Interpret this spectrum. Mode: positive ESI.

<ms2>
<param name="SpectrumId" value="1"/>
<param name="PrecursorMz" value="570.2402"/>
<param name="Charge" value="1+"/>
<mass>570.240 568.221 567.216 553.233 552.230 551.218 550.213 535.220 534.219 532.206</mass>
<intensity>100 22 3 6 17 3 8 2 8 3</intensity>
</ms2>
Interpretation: Formula only (level 4): ion C26H30F2N9O4+; adduct uncertain. RT 211 s.
Annotated peaks: m/z 534.219 C26H26F2N9O2+ (loss of 2 H2O); m/z 552.230 C26H28F2N9O3+ (loss of H2O); m/z 570.240 C26H30F2N9O4+ (precursor)

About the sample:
Source given for the study: animalia
MS platform: maXis
Preparation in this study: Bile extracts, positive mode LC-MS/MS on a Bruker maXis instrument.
Method: positive mode LC-MS/MS, maXis
Material: bile
Data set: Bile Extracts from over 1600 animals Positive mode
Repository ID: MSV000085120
